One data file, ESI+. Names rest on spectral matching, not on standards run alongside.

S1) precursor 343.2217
[325.2108, 100] "C17H29N2O4+ loss of H2O"
[325.1091, 4]
[315.0632, 9]
[311.1954, 70] "C16H27N2O4+ loss of CH4O"
[307.1524, 4]
[293.1839, 5] "C16H25N2O3+ loss of CH6O2"
[287.0686, 5]
[282.2419, 6]
[259.2003, 7] "C13H27N2O3+ loss of C4H4O2"
[255.1693, 32] "C13H23N2O3+ loss of C4H8O2"
[255.1201, 15]
[241.1547, 9]
[228.1585, 4] "C12H22NO3+"
[213.0883, 6]
[183.0625, 5]
[131.1060, 20] "C7H15O2+"
[129.0536, 10] "C6H9O3+"
[114.0906, 13] "C6H12NO+"
[101.0592, 6] "C5H9O2+"
[95.0850, 12] "C7H11+"
[73.0643, 42] "C4H9O+"
Annotation?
Tentative composition C17H31N2O5+. Eluted at 6.0 min.

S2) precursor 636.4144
[177.1116, 21] "C8H17O4+"
[134.0888, 4]
[133.0855, 100] "C6H13O3+"
[131.0697, 5] "C6H11O3+"
[107.0697, 7] "C4H11O3+"
[89.0592, 93] "C4H9O2+"
[87.0436, 12] "C4H7O2+"
Annotation?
Likely formula C28H58O14 ([M+NH4]+, ion C28H62NO14+). Class: Organooxygen compounds. Eluted at 4.2 min.
Ranked candidates for C28H58O14 [M+NH4]+: CCOCCOCCOCCOCCOCCOCCOCCOCCOCCOCCOCCOCCOCCO 0.19 | OCCOCCOCCOCCOCCOCCOCCCCOCCOCCOCCOCCOCCOCCO (in silico) 0.13 | something else 0.68

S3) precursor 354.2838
[337.2124, 7]
[336.1467, 4]
[309.2256, 19] "C15H33O6+ loss of C2H7N"
[251.1842, 5] "C12H27O5+"
[233.1740, 6]
[224.1633, 9]
[210.1479, 20]
[209.1639, 5]
[193.1432, 8] "C9H21O4+"
[182.1529, 9] "C11H20NO+"
[175.1322, 30] "C9H19O3+"
[117.0905, 100] "C6H13O2+"
[115.0745, 6] "C6H11O2+"
[99.0797, 4] "C6H11O+"
[59.0495, 41] "C3H7O+"
[59.0465, 7]
Identity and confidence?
Likely formula C17H36O6 ([M+NH4]+, ion C17H40NO6+). Class: Organooxygen compounds. Eluted at 5.0 min.
Ranked candidates for C17H36O6 [M+NH4]+: CCOCC(C)OCC(C)OCC(C)OCC(C)OCC(C)O 0.18 | CCOC(C)COC(C)COC(C)COC(C)COC(C)CO 0.13 | something else 0.69

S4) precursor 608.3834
[177.1114, 21] "C8H17O4+"
[133.0854, 100] "C6H13O3+"
[131.0697, 6]
[107.0698, 8]
[89.0592, 94] "C4H9O2+"
[87.0435, 10] "C4H7O2+"
What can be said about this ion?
Level 3: C26H54O14 | [M+NH4]+ | HO-PEG13-OH or isomer | OCCOCCOCCOCCOCCOCCOCCOCCOCCOCCOCCOCCOCCO. Eluted at 4.1 min.

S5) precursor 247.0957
[247.0957, 20] "precursor"
[173.0228, 6]
[149.0229, 34] "C8H5O3+ loss of C6H10O"
[147.0437, 8] "C9H7O2+"
[83.0487, 100] "C5H7O+"
What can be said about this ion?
Likely formula C14H14O4 ([M+H]+, ion C14H15O4+). Eluted at 5.2 min.

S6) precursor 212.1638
[212.1640, 100] "precursor"
[195.1377, 3] "C12H19O2+ loss of NH3"
[194.1534, 9] "C12H20NO+ loss of H2O"
[184.1692, 17] "C11H22NO+ loss of CO"
[177.1270, 3] "C12H17O+ loss of H2O + NH3"
[167.1427, 18] "C11H19O+ loss of CH3NO"
[166.1587, 38] "C11H20N+ loss of CH2O2"
[159.1165, 5] "C12H15+ loss of 2 H2O + NH3"
[149.1322, 33] "C11H17+ loss of CH5NO2"
[135.1165, 2] "C10H15+ loss of C2H7NO2"
[128.1067, 2] "C7H14NO+ loss of C5H8O"
[121.1008, 3] "C9H13+ loss of C3H9NO2"
[114.0909, 3] "C6H12NO+ loss of C6H10O"
[111.0801, 4] "C7H11O+"
[109.1008, 2] "C8H13+"
[107.0851, 3] "C8H11+"
[100.0753, 2] "C5H10NO+"
[97.0644, 3] "C6H9O+"
[95.0851, 2] "C7H11+"
[93.0695, 3] "C7H9+"
[83.0851, 6] "C6H11+"
[81.0695, 4] "C6H9+"
[69.0696, 2] "C5H9+"
Identity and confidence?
Ion formula C12H22NO2+; adduct and structure open. Eluted at 5.7 min.

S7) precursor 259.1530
[259.1526, 67] "precursor"
[203.1271, 60] "C10H19O4+ loss of C3H4O"
[189.1115, 56] "C9H17O4+ loss of C4H6O"
[171.1010, 23] "C9H15O3+ loss of C4H8O2"
[157.1217, 10] "C9H17O2+"
[153.0904, 20] "C9H13O2+"
[143.1062, 8] "C8H15O2+"
[135.0799, 15] "C9H11O+"
[125.0956, 100] "C8H13O+"
[107.0850, 16] "C8H11+"
[97.1006, 35] "C7H13+"
[83.0850, 6] "C6H11+"
What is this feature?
Ion formula C13H23O5+; adduct and structure open. Eluted at 5.6 min.

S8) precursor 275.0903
[257.0800, 11] "C15H13O4+ loss of H2O"
[239.0694, 100] "C15H11O3+ loss of 2 H2O"
[213.0902, 64] "C14H13O2+ loss of CH2O3"
[211.0746, 7] "C14H11O2+ loss of CH2O2 + H2O"
[195.0797, 38] "C14H11O+ loss of CH4O4"
[185.0955, 4] "C13H13O+ loss of C2H2O4"
[171.0798, 34] "C12H11O+"
[149.0228, 44] "C8H5O3+"
[109.0642, 10] "C7H9O+"
Identity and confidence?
Likely formula C15H14O5 ([M+H]+, ion C15H15O5+). Eluted at 6.3 min.

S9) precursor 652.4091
[177.1115, 19] "C8H17O4+"
[133.0854, 100] "C6H13O3+"
[131.0701, 5] "C6H11O3+"
[107.0697, 9]
[89.0592, 96] "C4H9O2+"
[87.0434, 13] "C4H7O2+"
What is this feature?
Tentative: HO-PEG14-OH (C28H58O15, [M+NH4]+), OCCOCCOCCOCCOCCOCCOCCOCCOCCOCCOCCOCCOCCOCCO, or a close isomer. Eluted at 4.3 min.

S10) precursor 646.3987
[347.2032, 4]
[303.1787, 20] "C15H27O6+"
[259.1528, 27] "C13H23O5+"
[215.1268, 100] "C11H19O4+"
[133.0851, 13] "C6H13O3+"
[89.0590, 15] "C4H9O2+"
What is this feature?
Likely formula C29H56O14 ([M+NH4]+, ion C29H60NO14+). Eluted at 6.1 min.
Ranked candidates for C29H56O14 [M+NH4]+: O=C(O)CCCCCCCC(=O)OCCOCCOCCOCCOCCOCCOCCOCCOCCOCCO (in silico) 0.16 | something else 0.84

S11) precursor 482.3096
[482.3115, 19] "precursor"
[464.2988, 30] "C26H42NO6+ loss of H2O"
[446.2890, 4] "C26H40NO5+ loss of 2 H2O"
[230.1379, 9] "C11H20NO4+"
[186.1118, 100] "C9H16NO3+"
What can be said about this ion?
Ion formula C26H44NO7+; adduct and structure open. Eluted at 6.2 min.

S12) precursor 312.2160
[294.2054, 100] "C17H28NO3+ loss of H2O"
[294.0821, 7]
[289.0688, 5]
[280.1999, 5]
[276.1953, 9] "C17H26NO2+ loss of 2 H2O"
[266.2092, 22]
[250.2149, 4] "C16H28NO+ loss of CH2O3"
[250.0569, 14]
[248.2004, 15] "C16H26NO+ loss of CH2O2 + H2O"
[213.1108, 13] "C11H17O4+ loss of C6H13N"
[211.1513, 5]
[195.1013, 13] "C11H15O3+"
[184.1698, 14]
[167.1426, 24] "C11H19O+"
[153.0894, 5] "C9H13O2+"
[149.1319, 37] "C11H17+"
[114.0650, 5]
[100.1118, 11] "C6H14N+"
Best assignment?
Ion formula C17H30NO4+; adduct and structure open. Eluted at 6.1 min.

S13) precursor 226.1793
[226.1795, 100] "precursor"
[209.1527, 2] "C13H21O2+ loss of NH3"
[208.1689, 9] "C13H22NO+ loss of H2O"
[198.1847, 15] "C12H24NO+ loss of CO"
[191.1423, 2] "C13H19O+ loss of H2O + NH3"
[190.1584, 3] "C13H20N+ loss of 2 H2O"
[181.1581, 13] "C12H21O+ loss of CH3NO"
[180.1741, 43] "C12H22N+ loss of CH2O2"
[173.1320, 7] "C13H17+ loss of 2 H2O + NH3"
[163.1476, 26] "C12H19+ loss of CH5NO2"
[138.1273, 3] "C9H16N+ loss of C4H8O2"
[128.1065, 2] "C7H14NO+ loss of C6H10O"
[125.0957, 2] "C8H13O+"
[124.1116, 3] "C8H14N+"
[121.1007, 5] "C9H13+"
[114.0909, 3] "C6H12NO+"
[111.0800, 3] "C7H11O+"
[109.1007, 2] "C8H13+"
[107.0850, 5] "C8H11+"
[100.0752, 2] "C5H10NO+"
[97.1007, 5] "C7H13+"
[97.0643, 2] "C6H9O+"
[95.0851, 6] "C7H11+"
[93.0694, 2] "C7H9+"
[83.0851, 6] "C6H11+"
[81.0694, 6] "C6H9+"
What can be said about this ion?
Ion formula C13H24NO2+; adduct and structure open. Eluted at 6.4 min.

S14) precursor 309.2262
[175.1323, 9] "C9H19O3+"
[117.0905, 74] "C6H13O2+"
[59.0487, 100] "C3H7O+"
[57.0332, 5] "C3H5O+"
What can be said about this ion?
Ion formula C15H33O6+; adduct and structure open. Class: Organooxygen compounds. May be an in-source fragment. Eluted at 5.0 min.

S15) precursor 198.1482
[198.1481, 100] "precursor"
[180.1378, 7] "C11H18NO+ loss of H2O"
[170.1533, 82] "C10H20NO+ loss of CO"
[153.1270, 10] "C10H17O+ loss of CH3NO"
[152.1427, 15] "C10H18N+ loss of CH2O2"
[135.1164, 13] "C10H15+ loss of CH5NO2"
[88.1116, 8] "C5H14N+"
[85.0643, 5] "C5H9O+"
Identity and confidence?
Ion formula C11H20NO2+; adduct and structure open. Eluted at 5.1 min.

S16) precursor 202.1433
[171.1011, 5] "C9H15O3+ loss of CH5N"
[170.1171, 100] "C9H16NO2+ loss of CH4O"
[153.0906, 15] "C9H13O2+ loss of CH7NO"
[152.1065, 6] "C9H14NO+ loss of CH6O2"
[142.1222, 11] "C8H16NO+ loss of C2H4O2"
[135.0800, 12] "C9H11O+ loss of CH9NO2"
[125.0957, 22] "C8H13O+ loss of C2H7NO2"
[107.0851, 8] "C8H11+ loss of C2H9NO3"
[97.1007, 7] "C7H13+"
Which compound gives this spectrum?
Likely formula C10H19NO3 ([M+H]+, ion C10H20NO3+). Class: Fatty Acyls. Eluted at 4.9 min.
Ranked candidates for C10H19NO3 [M+H]+: methyl 9-amino-9-oxononanoate, COC(=O)CCCCCCCC(N)=O 0.42 | 10-amino-10-oxodecanoic acid, NC(=O)CCCCCCCCC(=O)O 0.03 | 8-amino-3,6-dimethyl-8-oxooctanoic acid, CC(CCC(C)CC(=O)O)CC(N)=O 0.03 | something else 0.52

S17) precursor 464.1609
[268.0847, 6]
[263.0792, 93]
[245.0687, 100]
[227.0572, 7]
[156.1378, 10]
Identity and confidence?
Unassigned. Eluted at 5.3 min.

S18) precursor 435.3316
[435.3316, 100] "precursor"
[417.3212, 6] "C24H41N4O2+ loss of H2O"
[337.2304, 10]
[336.2267, 42] "C18H30N3O3+ loss of C6H13N"
[335.2433, 7] "C18H31N4O2+"
[228.1588, 10] "C12H22NO3+"
[227.1941, 5]
[226.1908, 34] "C12H24N3O+"
[211.1516, 13]
[210.1485, 96] "C12H20NO2+"
[209.1644, 83] "C12H21N2O+"
[182.1534, 8] "C11H20NO+"
[128.0703, 4] "C6H10NO2+"
[100.1116, 10] "C6H14N+"
What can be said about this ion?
Tentative composition C24H43N4O3+. Eluted at 4.2 min.

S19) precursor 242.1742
[242.1739, 38] "precursor"
[225.1476, 47] "C13H21O3+ loss of NH3"
[224.1636, 15] "C13H22NO2+ loss of H2O"
[207.1372, 61] "C13H19O2+ loss of H2O + NH3"
[197.1531, 7] "C12H21O2+ loss of CH3NO"
[189.1267, 46] "C13H17O+ loss of 2 H2O + NH3"
[179.1424, 100] "C12H19O+ loss of CH5NO2"
[171.1161, 17] "C13H15+ loss of H9NO3"
[161.1319, 100] "C12H17+ loss of CH7NO3"
[147.1162, 7] "C11H15+ loss of C2H9NO3"
[137.1320, 13] "C10H17+"
[135.1164, 6] "C10H15+"
[133.1006, 7] "C10H13+"
[123.0799, 8] "C8H11O+"
[121.1005, 6] "C9H13+"
[119.0850, 7] "C9H11+"
[105.0693, 5] "C8H9+"
[95.0850, 13] "C7H11+"
[81.0693, 5] "C6H9+"
Identity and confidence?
Ion formula C13H24NO3+; adduct and structure open. Eluted at 5.6 min.

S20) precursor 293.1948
[101.0591, 100] "C5H9O2+"
What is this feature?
Likely formula C14H28O6 ([M+H]+, ion C14H29O6+). Eluted at 5.6 min.
Ranked candidates for C14H28O6 [M+H]+: CCC(=O)OCCOCCOCCOCCOC(C)C (in silico) 0.05 | CC(=O)OCC(C)OCC(C)OCC(C)OCC(C)O (in silico) 0.04 | CC(=O)OC(C)COC(C)COC(C)COC(C)CO (in silico) 0.03 | something else 0.88

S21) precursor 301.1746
[301.1739, 28] "precursor"
[269.1485, 100] "C13H21N2O4+ loss of CH4O"
[239.1381, 9] "C12H19N2O3+ loss of C2H6O2"
[217.1175, 6] "C9H17N2O4+ loss of C5H8O"
[199.1070, 22] "C9H15N2O3+"
[158.0806, 5] "C7H12NO3+"
[144.1014, 26] "C7H14NO2+"
[114.0908, 16] "C6H12NO+"
What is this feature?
Ion formula C14H25N2O5+; adduct and structure open. Eluted at 6.4 min.

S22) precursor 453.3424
[453.3420, 100] "precursor"
[437.3374, 1]
[436.3348, 13]
[435.3318, 28] "C24H43N4O3+ loss of H2O"
[337.2317, 2]
[336.2269, 8] "C18H30N3O3+"
[326.2791, 4] "C18H36N3O2+"
[226.1908, 5] "C12H24N3O+"
[211.1517, 2]
[210.1671, 2]
[210.1481, 9] "C12H20NO2+"
[209.1643, 12] "C12H21N2O+"
[100.1116, 3] "C6H14N+"
What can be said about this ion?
Ion formula C24H45N4O4+; adduct and structure open. Class: Lactams. Eluted at 4.1 min.

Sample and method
Source given for the study: environmental samples
Acquired on: LTQ Orbitrap Elite
Material: sea spray aerosol on filter
Title: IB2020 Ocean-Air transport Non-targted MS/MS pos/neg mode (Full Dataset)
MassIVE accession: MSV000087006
